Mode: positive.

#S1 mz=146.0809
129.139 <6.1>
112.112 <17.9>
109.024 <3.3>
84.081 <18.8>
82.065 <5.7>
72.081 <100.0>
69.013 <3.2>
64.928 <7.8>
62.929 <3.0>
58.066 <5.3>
C6H12NO3+; most likely C6H11NO3 as [M+H]+. No structure assigned. Likely class: Carboxylic acids and derivatives. Estimated probability 0.95. Observed at 18.7 min. Collision energy 53.
Assigned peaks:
  58.066 = C3H8N+
  72.081 = C4H10N+
  82.065 = C5H8N+
  84.081 = C5H10N+

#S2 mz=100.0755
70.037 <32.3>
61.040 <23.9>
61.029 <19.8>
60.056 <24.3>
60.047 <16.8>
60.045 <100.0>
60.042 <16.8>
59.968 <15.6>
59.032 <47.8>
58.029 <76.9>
The ion is C5H10NO+. Estimated probability 0.97. Observed at 18.8 min. Collision energy 53.
Assigned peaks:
  58.029 = C2H4NO+
  60.045 = C2H6NO+

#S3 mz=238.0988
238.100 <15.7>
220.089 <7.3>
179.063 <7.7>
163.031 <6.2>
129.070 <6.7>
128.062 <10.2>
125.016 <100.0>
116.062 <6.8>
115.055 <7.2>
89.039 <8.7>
C13H16ClNO, seen as [M+H]+. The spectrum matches Ketamine, CNC1(c2ccccc2Cl)CCCCC1=O (MSI level 2). Belongs to Benzenoids > Benzene and substituted derivatives. Observed at 18.3 min. Collision energy 53.
Assigned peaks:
  89.039 = C7H5+
  115.055 = C9H7+
  125.016 = C7H6Cl+ chlorobenzyl
  128.062 = C10H8+•
  129.070 = C10H9+
  163.031 = C10H8Cl+
  238.100 = precursor

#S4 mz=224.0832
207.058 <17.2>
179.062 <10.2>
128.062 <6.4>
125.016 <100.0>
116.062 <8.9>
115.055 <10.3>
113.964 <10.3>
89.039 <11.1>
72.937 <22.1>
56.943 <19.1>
The ion is C12H15ClNO+. Likely class: Benzene and substituted derivatives. Estimated probability 1.00. Observed at 18.3 min. Collision energy 53.
Assigned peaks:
  89.039 = C7H5+
  115.055 = C9H7+
  125.016 = C7H6Cl+
  179.062 = C11H12Cl+
  207.058 = C12H12ClO+

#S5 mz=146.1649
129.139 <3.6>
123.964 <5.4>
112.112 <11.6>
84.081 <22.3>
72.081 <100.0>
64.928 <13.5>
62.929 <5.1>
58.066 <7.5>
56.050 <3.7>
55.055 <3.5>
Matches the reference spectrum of spermidine. Formula C7H19N3, ion [M+H]+, structure C(CN)CCNCCCN. Compound class: Organic nitrogen compounds > Organonitrogen compounds. Observed at 18.1 min. Collision energy 53.
Assigned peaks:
  58.066 = C3H8N+
  72.081 = C4H10N+ (*CCCCN)

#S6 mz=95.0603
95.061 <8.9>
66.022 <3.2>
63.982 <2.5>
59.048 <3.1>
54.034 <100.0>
The ion is C5H7N2+. Estimated probability 0.97. Observed at 18.6 min. Collision energy 53.
Assigned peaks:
  54.034 = C3H4N+
  95.061 = precursor

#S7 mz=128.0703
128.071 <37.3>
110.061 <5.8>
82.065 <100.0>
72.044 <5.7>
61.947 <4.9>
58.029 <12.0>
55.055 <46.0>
The ion is C6H10NO2+. Estimated probability 1.00. Observed at 18.9 min. Collision energy 53.
Assigned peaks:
  55.055 = C4H7+
  58.029 = C2H4NO+
  72.044 = C3H6NO+
  82.065 = C5H8N+
  110.061 = C6H8NO+
  128.071 = precursor

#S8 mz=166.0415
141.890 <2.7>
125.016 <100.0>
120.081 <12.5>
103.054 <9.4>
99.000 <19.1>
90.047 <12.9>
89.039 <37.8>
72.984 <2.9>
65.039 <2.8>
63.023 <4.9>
The ion is C9H9ClN+. Likely class: Benzene and substituted derivatives. Estimated probability 0.99. Observed at 18.9 min. Collision energy 53.
Assigned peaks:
  63.023 = C5H3+
  89.039 = C7H5+
  90.047 = C7H6+•
  99.000 = C5H4Cl+
  103.054 = C8H7+
  125.016 = C7H6Cl+

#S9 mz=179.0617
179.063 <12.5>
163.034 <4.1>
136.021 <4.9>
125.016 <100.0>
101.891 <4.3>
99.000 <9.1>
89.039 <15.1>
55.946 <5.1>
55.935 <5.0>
Ion formula probably C11H12Cl+. Estimated probability 0.69. Observed at 18.9 min. Collision energy 53.
Assigned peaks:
  89.039 = C7H5+
  99.000 = C5H4Cl+
  125.016 = C7H6Cl+
  179.063 = precursor

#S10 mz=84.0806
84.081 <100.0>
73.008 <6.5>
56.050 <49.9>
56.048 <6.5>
The ion is C5H10N+. Estimated probability 1.00. Observed at 19.2 min. Collision energy 53.
Assigned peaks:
  56.050 = C3H6N+
  84.081 = precursor
Possible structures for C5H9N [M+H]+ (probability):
  Pentanenitrile, CCCCC#N (0.33)
  2-Methylbutyronitrile, CCC(C)C#N (0.08)
  1,2,3,6-Tetrahydropyridine, C1=CCNCC1 (0.08)
  something else (0.51)

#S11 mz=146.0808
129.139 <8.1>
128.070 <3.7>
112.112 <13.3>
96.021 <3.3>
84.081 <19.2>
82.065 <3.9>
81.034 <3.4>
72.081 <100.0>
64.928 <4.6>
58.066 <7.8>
C6H12NO3+; most likely C6H11NO3 as [M+H]+. No structure assigned. Likely class: Carboxylic acids and derivatives. Estimated probability 0.95. Observed at 19.1 min. Collision energy 53.
Assigned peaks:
  58.066 = C3H8N+
  72.081 = C4H10N+
  84.081 = C5H10N+

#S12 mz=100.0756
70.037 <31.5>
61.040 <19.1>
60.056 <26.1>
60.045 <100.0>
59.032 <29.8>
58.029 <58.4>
The ion is C5H10NO+. Estimated probability 1.00. Observed at 18.4 min. Collision energy 53.
Assigned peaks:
  58.029 = C2H4NO+
  60.045 = C2H6NO+

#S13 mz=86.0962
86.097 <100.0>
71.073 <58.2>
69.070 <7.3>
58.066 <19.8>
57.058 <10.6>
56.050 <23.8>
The ion is C5H12N+. Likely class: Organonitrogen compounds. Estimated probability 1.00. Observed at 19.2 min. Collision energy 53.
Assigned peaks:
  56.050 = C3H6N+
  58.066 = C3H8N+
  69.070 = C5H9+
  86.097 = precursor

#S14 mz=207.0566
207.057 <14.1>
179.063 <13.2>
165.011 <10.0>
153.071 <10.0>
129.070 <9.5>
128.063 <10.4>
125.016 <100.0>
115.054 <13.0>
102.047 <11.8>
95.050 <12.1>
The ion is C12H12ClO+. Estimated probability 0.99. Observed at 18.5 min. Collision energy 53.
Assigned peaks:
  95.050 = C6H7O+
  102.047 = C8H6+•
  115.054 = C9H7+
  125.016 = C7H6Cl+
  128.063 = C10H8+•
  129.070 = C10H9+
  153.071 = C12H9+
  165.011 = C9H6ClO+
  179.063 = C11H12Cl+
  207.057 = precursor
Possible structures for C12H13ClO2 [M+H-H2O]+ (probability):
  2-(2-chlorophenyl)-2-hydroxycyclohexan-1-one, O=C1CCCCC1(O)c1ccccc1Cl (0.15)
  something else (0.85)

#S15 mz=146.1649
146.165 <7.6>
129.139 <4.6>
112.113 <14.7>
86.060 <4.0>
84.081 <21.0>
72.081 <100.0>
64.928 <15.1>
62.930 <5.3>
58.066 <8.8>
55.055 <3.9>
[M+H]+ of spermidine (C7H19N3); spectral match. NCCCCNCCCN. Class: Organic nitrogen compounds > Organonitrogen compounds. Observed at 18.9 min. Collision energy 53.
Assigned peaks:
  58.066 = C3H8N+
  72.081 = C4H10N+ (*CCCCN)
  146.165 = precursor

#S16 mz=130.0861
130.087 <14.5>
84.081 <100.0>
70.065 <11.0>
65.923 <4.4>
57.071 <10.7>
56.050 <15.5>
C6H12NO2+; most likely C6H11NO2 as [M+H]+. No structure assigned. Likely class: Carboxylic acids and derivatives. Estimated probability 0.77. Observed at 18.2 min. Collision energy 53.
Assigned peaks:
  56.050 = C3H6N+
  57.071 = C4H9+
  70.065 = C4H8N+
  84.081 = C5H10N+
  130.087 = precursor

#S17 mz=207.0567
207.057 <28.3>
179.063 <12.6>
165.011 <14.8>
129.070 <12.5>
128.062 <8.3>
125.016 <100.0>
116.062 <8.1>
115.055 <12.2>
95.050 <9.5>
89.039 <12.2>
The ion is C12H12ClO+. Estimated probability 0.99. Observed at 18.2 min. Collision energy 53.
Assigned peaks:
  89.039 = C7H5+
  95.050 = C6H7O+
  115.055 = C9H7+
  125.016 = C7H6Cl+
  129.070 = C10H9+
  165.011 = C9H6ClO+
  179.063 = C11H12Cl+
  207.057 = precursor

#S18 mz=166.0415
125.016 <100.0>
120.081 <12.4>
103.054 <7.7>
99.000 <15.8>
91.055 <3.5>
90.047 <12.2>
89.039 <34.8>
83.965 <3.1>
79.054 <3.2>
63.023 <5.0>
The ion is C9H9ClN+. Likely class: Benzene and substituted derivatives. Estimated probability 0.99. Observed at 18.5 min. Collision energy 53.
Assigned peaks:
  63.023 = C5H3+
  89.039 = C7H5+
  90.047 = C7H6+•
  99.000 = C5H4Cl+
  103.054 = C8H7+
  125.016 = C7H6Cl+

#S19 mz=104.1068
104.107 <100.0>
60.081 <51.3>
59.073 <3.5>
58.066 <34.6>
[M]+ of C5H14NO: Choline, C[N+](C)(C)CCO. Likely class: Organonitrogen compounds. Estimated probability 0.92. Observed at 18.8 min. Collision energy 53.
Assigned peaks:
  58.066 = C3H8N+ dimethyliminium
  60.081 = C3H10N+ protonated trimethylamine
  104.107 = precursor
Possible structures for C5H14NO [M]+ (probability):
  Choline, C[N+](C)(C)CCO (0.92)
  something else (0.08)

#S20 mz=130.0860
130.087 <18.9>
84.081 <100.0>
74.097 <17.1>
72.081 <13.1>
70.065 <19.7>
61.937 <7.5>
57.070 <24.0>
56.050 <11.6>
C6H12NO2+; most likely C6H11NO2 as [M+H]+. No structure assigned. Likely class: Carboxylic acids and derivatives. Estimated probability 0.94. Observed at 18.9 min. Collision energy 53.
Assigned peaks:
  56.050 = C3H6N+
  57.070 = C4H9+
  70.065 = C4H8N+
  72.081 = C4H10N+
  74.097 = C4H12N+
  84.081 = C5H10N+
  130.087 = precursor
Possible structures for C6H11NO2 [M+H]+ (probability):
  Pipecolic acid, O=C(O)C1CCCCN1 (0.16)
  2-iminohexanoic acid, CCCCC(=N)C(=O)O (0.04)
  something else (0.80)

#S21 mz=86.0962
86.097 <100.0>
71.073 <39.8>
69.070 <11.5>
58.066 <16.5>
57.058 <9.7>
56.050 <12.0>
The ion is C5H12N+. Likely class: Organonitrogen compounds. Estimated probability 1.00. Observed at 18.4 min. Collision energy 53.
Assigned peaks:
  56.050 = C3H6N+
  58.066 = C3H8N+
  69.070 = C5H9+
  86.097 = precursor

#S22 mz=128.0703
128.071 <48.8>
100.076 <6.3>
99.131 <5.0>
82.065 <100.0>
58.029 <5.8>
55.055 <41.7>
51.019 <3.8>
The ion is C6H10NO2+. Estimated probability 1.00. Observed at 18.5 min. Collision energy 53.
Assigned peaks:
  55.055 = C4H7+
  58.029 = C2H4NO+
  82.065 = C5H8N+
  100.076 = C5H10NO+
  128.071 = precursor
Possible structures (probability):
  O=C(O)C1=NCCCC1 as [M+H]+ (0.19)
  Isoguvacine, O=C(O)C1=CCNCC1 as [M+H]+ (0.07)
  O=C(O)C1CCC(O)CN1 as [M+H-H2O]+ (0.04)
  4-Methylene-proline, C=C1CNC(C(=O)O)C1 as [M+H]+ (0.04)
  something else (0.66)

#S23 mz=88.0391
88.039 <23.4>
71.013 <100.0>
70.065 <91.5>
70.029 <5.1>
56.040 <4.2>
The ion is C3H6NO2+. Estimated probability 1.00. Observed at 18.2 min. Collision energy 53.
Assigned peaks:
  70.029 = C3H4NO+
  71.013 = C3H3O2+
  88.039 = precursor

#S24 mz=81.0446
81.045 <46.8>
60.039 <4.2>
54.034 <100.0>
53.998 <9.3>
The ion is C4H5N2+. Estimated probability 0.99. Observed at 18.8 min. Collision energy 53.
Assigned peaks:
  54.034 = C3H4N+
  81.045 = precursor
Possible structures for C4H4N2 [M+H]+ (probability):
  Pyrimidine, c1cncnc1 (0.07)
  Pyrazine, c1cnccn1 (0.07)
  something else (0.86)

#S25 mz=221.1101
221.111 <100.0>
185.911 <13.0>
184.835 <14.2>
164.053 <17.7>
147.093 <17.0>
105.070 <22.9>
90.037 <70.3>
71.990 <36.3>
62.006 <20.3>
[M+H]+ of C12H16N2S: Xylazine, Cc1cccc(C)c1NC1=NCCCS1, or an isomer much like it. Likely class: Benzene and substituted derivatives. Estimated probability 0.94. Observed at 18.9 min. Collision energy 53.
Assigned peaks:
  62.006 = CH4NS+
  71.990 = C2H2NS+
  90.037 = C3H8NS+
  105.070 = C8H9+
  147.093 = C9H11N2+
  164.053 = C9H10NS+
  221.111 = precursor
Possible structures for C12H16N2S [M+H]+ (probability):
  Xylazine, Cc1cccc(C)c1NC1=NCCCS1 (0.49)
  something else (0.51)

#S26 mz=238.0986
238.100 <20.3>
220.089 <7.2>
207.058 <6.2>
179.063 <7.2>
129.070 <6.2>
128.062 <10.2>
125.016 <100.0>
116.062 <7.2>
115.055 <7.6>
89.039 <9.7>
[M+H]+ of Ketamine (C13H16ClNO); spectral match. c1ccc(C2(NC)CCCCC2=O)c(Cl)c1 Stereochemistry is not determined. Class: Benzene and substituted derivatives. Observed at 19.0 min. Collision energy 53.
Assigned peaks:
  89.039 = C7H5+
  115.055 = C9H7+
  125.016 = C7H6Cl+ chlorobenzyl
  128.062 = C10H8+•
  129.070 = C10H9+
  238.100 = precursor

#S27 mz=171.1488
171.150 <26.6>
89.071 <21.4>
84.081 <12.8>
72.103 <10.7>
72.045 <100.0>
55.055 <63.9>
C9H19N2O+; most likely C9H18N2O as [M+H]+. No structure assigned. Estimated probability 0.98. Observed at 18.9 min. Collision energy 53.
Assigned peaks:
  55.055 = C4H7+
  72.045 = C3H6NO+
  84.081 = C5H10N+
  89.071 = C3H9N2O+
  171.150 = precursor

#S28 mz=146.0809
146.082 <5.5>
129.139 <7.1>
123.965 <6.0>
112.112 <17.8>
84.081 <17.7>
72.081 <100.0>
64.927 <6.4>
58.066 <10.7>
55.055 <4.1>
C6H12NO3+; most likely C6H11NO3 as [M+H]+. No structure assigned. Likely class: Carboxylic acids and derivatives. Estimated probability 0.96. Observed at 18.3 min. Collision energy 53.
Assigned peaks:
  55.055 = C4H7+
  58.066 = C3H8N+
  72.081 = C4H10N+
  84.081 = C5H10N+
  146.082 = precursor

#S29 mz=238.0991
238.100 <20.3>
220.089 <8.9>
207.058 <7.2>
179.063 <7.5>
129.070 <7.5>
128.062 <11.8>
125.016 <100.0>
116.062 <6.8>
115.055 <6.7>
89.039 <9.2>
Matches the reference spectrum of Ketamine. Formula C13H16ClNO, ion [M+H]+, structure CNC1(c2ccccc2Cl)CCCCC1=O. Isomers are not excluded. (Benzenoids / Benzene and substituted derivatives). Observed at 18.6 min. Collision energy 53.
Assigned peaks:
  89.039 = C7H5+
  115.055 = C9H7+
  125.016 = C7H6Cl+ chlorobenzyl
  128.062 = C10H8+•
  129.070 = C10H9+
  238.100 = precursor

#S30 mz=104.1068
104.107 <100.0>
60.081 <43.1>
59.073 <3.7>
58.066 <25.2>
[M]+ of C5H14NO: Choline, C[N+](C)(C)CCO. Likely class: Organonitrogen compounds. Estimated probability 0.92. Observed at 18.4 min. Collision energy 53.
Assigned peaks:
  58.066 = C3H8N+ dimethyliminium
  60.081 = C3H10N+ protonated trimethylamine
  104.107 = precursor
Possible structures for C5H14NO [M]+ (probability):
  Choline, C[N+](C)(C)CCO (0.92)
  something else (0.08)

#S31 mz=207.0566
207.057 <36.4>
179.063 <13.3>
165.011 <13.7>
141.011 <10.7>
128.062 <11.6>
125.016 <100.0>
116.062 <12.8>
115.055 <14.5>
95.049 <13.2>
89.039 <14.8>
The ion is C12H12ClO+. Estimated probability 0.99. Observed at 18.9 min. Collision energy 53.
Assigned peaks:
  89.039 = C7H5+
  95.049 = C6H7O+
  115.055 = C9H7+
  116.062 = C9H8+•
  125.016 = C7H6Cl+
  128.062 = C10H8+•
  141.011 = C7H6ClO+
  165.011 = C9H6ClO+
  179.063 = C11H12Cl+
  207.057 = precursor
Possible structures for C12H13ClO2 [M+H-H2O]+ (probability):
  2-(2-chlorophenyl)-2-hydroxycyclohexan-1-one, O=C1CCCCC1(O)c1ccccc1Cl (0.15)
  something else (0.85)

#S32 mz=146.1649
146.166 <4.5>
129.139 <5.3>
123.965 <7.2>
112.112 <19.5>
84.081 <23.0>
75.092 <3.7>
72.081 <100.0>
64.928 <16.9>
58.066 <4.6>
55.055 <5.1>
[M+H]+, C7H19N3, C(N)CCNCCCCN, spermidine [level 2] A positional isomer or stereoisomer could give the same spectrum. Compound class: Organic nitrogen compounds / Organonitrogen compounds. Observed at 18.5 min. Collision energy 53.
Assigned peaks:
  58.066 = C3H8N+
  72.081 = C4H10N+ (*CCCCN)
  75.092 = C3H11N2+
  129.139 = C7H17N2+
  146.166 = precursor

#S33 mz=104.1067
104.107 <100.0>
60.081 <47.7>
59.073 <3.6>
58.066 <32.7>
[M]+ of C5H14NO: Choline, C[N+](C)(C)CCO. Likely class: Organonitrogen compounds. Estimated probability 0.92. Observed at 19.1 min. Collision energy 53.
Assigned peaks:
  58.066 = C3H8N+ dimethyliminium
  60.081 = C3H10N+ protonated trimethylamine
  104.107 = precursor
Possible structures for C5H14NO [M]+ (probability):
  Choline, C[N+](C)(C)CCO (0.92)
  something else (0.08)

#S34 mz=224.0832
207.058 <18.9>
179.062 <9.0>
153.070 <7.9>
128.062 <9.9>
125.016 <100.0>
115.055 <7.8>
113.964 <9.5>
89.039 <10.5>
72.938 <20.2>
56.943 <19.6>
The ion is C12H15ClNO+. Likely class: Benzene and substituted derivatives. Estimated probability 1.00. Observed at 18.7 min. Collision energy 53.
Assigned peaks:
  89.039 = C7H5+
  115.055 = C9H7+
  125.016 = C7H6Cl+
  179.062 = C11H12Cl+
  207.058 = C12H12ClO+

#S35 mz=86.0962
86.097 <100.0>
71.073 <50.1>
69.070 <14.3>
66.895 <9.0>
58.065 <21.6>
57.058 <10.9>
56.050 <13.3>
The ion is C5H12N+. Estimated probability 1.00. Observed at 18.8 min. Collision energy 53.
Assigned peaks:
  56.050 = C3H6N+
  58.065 = C3H8N+
  69.070 = C5H9+
  86.097 = precursor

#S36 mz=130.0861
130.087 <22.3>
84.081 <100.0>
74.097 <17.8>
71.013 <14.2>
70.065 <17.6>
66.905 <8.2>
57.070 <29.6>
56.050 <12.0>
C6H12NO2+; most likely C6H11NO2 as [M+H]+. No structure assigned. Likely class: Carboxylic acids and derivatives. Estimated probability 0.97. Observed at 18.5 min. Collision energy 53.
Assigned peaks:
  56.050 = C3H6N+
  57.070 = C4H9+
  70.065 = C4H8N+
  71.013 = C3H3O2+
  74.097 = C4H12N+
  84.081 = C5H10N+
  130.087 = precursor
Possible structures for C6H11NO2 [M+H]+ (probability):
  Pipecolic acid, O=C(O)C1CCCCN1 (0.17)
  2-iminohexanoic acid, CCCCC(=N)C(=O)O (0.04)
  something else (0.79)

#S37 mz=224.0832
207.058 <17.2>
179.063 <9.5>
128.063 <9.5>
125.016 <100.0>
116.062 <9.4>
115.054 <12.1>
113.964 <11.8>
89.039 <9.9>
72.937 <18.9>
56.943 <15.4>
The ion is C12H15ClNO+. Likely class: Benzene and substituted derivatives. Estimated probability 1.00. Observed at 19.1 min. Collision energy 53.
Assigned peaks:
  89.039 = C7H5+
  115.054 = C9H7+
  125.016 = C7H6Cl+
  179.063 = C11H12Cl+
  207.058 = C12H12ClO+

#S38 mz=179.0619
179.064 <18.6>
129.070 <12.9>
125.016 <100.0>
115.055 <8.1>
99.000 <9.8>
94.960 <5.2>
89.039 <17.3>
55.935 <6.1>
The ion is C11H12Cl+. Likely class: Benzene and substituted derivatives. Estimated probability 0.99. Observed at 18.4 min. Collision energy 53.
Assigned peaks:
  89.039 = C7H5+
  99.000 = C5H4Cl+
  115.055 = C9H7+
  125.016 = C7H6Cl+
  129.070 = C10H9+
  179.064 = precursor

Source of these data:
Source: Rattus norvegicus
Instrument: Thermo Q Exactive Orbitrap
Preparation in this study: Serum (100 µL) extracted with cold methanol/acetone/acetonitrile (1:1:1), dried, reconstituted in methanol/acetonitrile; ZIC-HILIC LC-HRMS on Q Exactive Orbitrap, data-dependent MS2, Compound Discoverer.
This injection: treatment: vehicle (saline); health: chronic social isolation (depression model); material: serum; time: 3 weeks treatment; chromatography: HILIC; SeQuant ZIC-HILIC (150 x 2.1mm,5um)
Title: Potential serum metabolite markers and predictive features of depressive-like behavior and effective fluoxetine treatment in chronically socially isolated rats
